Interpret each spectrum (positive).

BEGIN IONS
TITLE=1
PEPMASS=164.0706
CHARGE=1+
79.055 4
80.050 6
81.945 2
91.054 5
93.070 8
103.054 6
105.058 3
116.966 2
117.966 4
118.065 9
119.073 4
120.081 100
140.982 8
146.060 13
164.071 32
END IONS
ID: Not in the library, but it fragments like 5-Hydroxy-2-methyl-1H-indole-3-carboxylic acid (Cc1[nH]c2ccc(O)cc2c1C(=O)O) offset by -27.9949 = -CO. Ion C9H10NO2+, neutral C9H9NO2. The scaffold is a hypothesis. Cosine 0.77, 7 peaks. tR 3.1 min.
Assigned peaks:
- 79.055: C6H7+
- 93.070: C7H9+
- 103.054: C8H7+
- 118.065: C8H8N+
- 120.081: C8H10N+
- 146.060: C9H8NO+
- 164.071: precursor

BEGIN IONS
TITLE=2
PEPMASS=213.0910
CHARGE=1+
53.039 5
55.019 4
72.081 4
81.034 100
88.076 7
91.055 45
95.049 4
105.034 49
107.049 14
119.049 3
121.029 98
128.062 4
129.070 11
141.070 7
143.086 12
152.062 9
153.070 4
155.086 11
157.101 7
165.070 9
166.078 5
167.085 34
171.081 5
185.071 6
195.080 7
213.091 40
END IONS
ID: The ion is C14H13O2+. tR 3.3 min.
Assigned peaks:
- 53.039: C4H5+
- 55.019: C3H3O+
- 81.034: C5H5O+
- 91.055: C7H7+
- 105.034: C7H5O+
- 107.049: C7H7O+
- 121.029: C7H5O2+
- 129.070: C10H9+
- 141.070: C11H9+
- 143.086: C11H11+
- 155.086: C12H11+
- 157.101: C12H13+
- 165.070: C13H9+
- 167.085: C13H11+
- 171.081: C12H11O+
- 195.080: C14H11O+
- 213.091: precursor

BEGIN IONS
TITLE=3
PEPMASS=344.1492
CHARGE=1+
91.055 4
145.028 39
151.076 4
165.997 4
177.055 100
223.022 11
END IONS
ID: The ion is C19H22NO5+. Likely class: Cinnamic acids and derivatives. tR 3.4 min.
Assigned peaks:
- 145.028: C9H5O2+
- 151.076: C9H11O2+
- 177.055: C10H9O3+

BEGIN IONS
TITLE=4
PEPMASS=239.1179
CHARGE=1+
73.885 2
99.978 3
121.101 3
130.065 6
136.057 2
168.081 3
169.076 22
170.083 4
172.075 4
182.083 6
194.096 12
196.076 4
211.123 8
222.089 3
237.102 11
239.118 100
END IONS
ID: Likely formula C15H14N2O ([M+H]+, ion C15H15N2O+). tR 3.7 min.
Possible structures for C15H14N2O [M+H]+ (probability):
- C=C1CC2c3[nH]c4ccccc4c3CCN2C1=O: 0.08
- 4,6,7,12-tetrahydro-3H-indolo[2,3-a]quinolizin-2-one, O=C1C=C2c3[nH]c4ccccc4c3CCN2CC1: 0.03
- O=C1CCCC2c3nc4ccccc4cc3CN12 (in silico): 0.03
- other: 0.86
Assigned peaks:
- 130.065: C9H8N+
- 168.081: C12H10N+
- 169.076: C11H9N2+
- 170.083: C11H10N2+•
- 172.075: C11H10NO+
- 194.096: C14H12N+
- 196.076: C13H10NO+
- 211.123: C14H15N2+
- 239.118: precursor

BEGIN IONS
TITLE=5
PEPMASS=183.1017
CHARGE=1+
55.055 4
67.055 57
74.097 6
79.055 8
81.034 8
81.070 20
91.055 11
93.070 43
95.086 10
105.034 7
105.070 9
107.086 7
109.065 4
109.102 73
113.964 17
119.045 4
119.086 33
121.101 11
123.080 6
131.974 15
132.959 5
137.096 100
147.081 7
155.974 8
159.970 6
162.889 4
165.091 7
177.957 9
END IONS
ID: Likely formula C10H14O3 ([M+H]+, ion C10H15O3+). tR 4.1 min.
Assigned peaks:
- 55.055: C4H7+
- 67.055: C5H7+
- 79.055: C6H7+
- 81.034: C5H5O+
- 81.070: C6H9+
- 91.055: C7H7+
- 93.070: C7H9+
- 95.086: C7H11+
- 105.034: C7H5O+
- 105.070: C8H9+
- 107.086: C8H11+
- 109.102: C8H13+
- 119.086: C9H11+
- 121.101: C9H13+
- 123.080: C8H11O+
- 137.096: C9H13O+
- 147.081: C10H11O+
- 165.091: C10H13O2+

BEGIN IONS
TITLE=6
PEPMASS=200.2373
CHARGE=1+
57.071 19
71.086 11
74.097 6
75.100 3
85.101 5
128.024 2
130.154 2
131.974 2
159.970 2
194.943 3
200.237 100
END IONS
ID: The ion is C13H30N+. tR 4.3 min.
Assigned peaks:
- 57.071: C4H9+
- 71.086: C5H11+
- 74.097: C4H12N+
- 85.101: C6H13+
- 200.237: precursor

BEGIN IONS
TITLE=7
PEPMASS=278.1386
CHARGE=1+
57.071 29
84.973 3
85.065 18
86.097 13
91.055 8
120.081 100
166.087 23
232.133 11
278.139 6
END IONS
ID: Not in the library, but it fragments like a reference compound (CCCC=CC(=O)NC(Cc1ccccc1)C(=O)O) offset by +15.9949 = +O. That gives C15H19NO4 ([M+H]+). Suggests an extra oxygen (hydroxylated or oxidized form). The link is tentative. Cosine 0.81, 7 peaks. tR 4.5 min.
Assigned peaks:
- 57.071: C4H9+
- 85.065: C5H9O+
- 86.097: C5H12N+
- 91.055: C7H7+
- 120.081: C8H10N+
- 166.087: C9H12NO2+
- 232.133: C14H18NO2+
- 278.139: precursor

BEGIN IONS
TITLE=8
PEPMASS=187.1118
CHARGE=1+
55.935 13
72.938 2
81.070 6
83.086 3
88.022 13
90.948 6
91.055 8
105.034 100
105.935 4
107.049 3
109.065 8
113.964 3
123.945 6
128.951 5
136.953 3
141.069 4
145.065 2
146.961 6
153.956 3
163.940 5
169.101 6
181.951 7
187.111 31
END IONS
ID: The ion is C13H15O+. tR 4.6 min.
Assigned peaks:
- 81.070: C6H9+
- 91.055: C7H7+
- 105.034: C7H5O+
- 109.065: C7H9O+
- 141.069: C11H9+
- 169.101: C13H13+
- 187.111: precursor

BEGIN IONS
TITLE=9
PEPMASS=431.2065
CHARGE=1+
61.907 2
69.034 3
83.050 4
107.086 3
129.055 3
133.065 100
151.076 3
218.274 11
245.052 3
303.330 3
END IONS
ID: Likely formula C24H30O7 ([M+H]+, ion C24H31O7+). tR 4.9 min.
Assigned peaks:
- 133.065: C9H9O+

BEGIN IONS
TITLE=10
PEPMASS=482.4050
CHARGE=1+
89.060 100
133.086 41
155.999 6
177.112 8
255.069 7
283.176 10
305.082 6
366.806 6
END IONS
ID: Likely formula C25H52O7 ([M+NH4]+, ion C25H56NO7+). tR 6.0 min.
Possible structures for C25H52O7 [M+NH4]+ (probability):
- CCCCCCCCCCCCCOCCOCCOCCOCCOCCOCCO: 0.28
- CCCCCCCCCCCC(C)OCCOCCOCCOCCOCCOCCO (in silico): 0.06
- other: 0.66
Assigned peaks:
- 283.176: C12H27O7+

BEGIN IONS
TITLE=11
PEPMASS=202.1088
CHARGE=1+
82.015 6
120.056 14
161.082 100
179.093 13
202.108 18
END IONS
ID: The ion is C10H12N5+. tR 8.0 min.
Assigned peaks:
- 120.056: C6H6N3+
- 161.082: C8H9N4+
- 202.108: precursor

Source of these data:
Organisms in the study include: Botrytis cinerea, Bacillus subtilis
Mass spectrometer: Q Exactive HF
Study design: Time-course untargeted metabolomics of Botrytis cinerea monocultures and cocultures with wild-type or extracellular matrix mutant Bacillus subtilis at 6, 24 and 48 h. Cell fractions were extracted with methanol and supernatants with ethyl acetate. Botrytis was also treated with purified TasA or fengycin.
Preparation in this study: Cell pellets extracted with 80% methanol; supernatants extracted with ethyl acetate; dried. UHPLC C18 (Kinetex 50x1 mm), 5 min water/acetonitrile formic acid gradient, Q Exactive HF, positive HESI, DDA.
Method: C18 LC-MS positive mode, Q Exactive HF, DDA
Dataset: Botrytis-Bacillus - Interaction
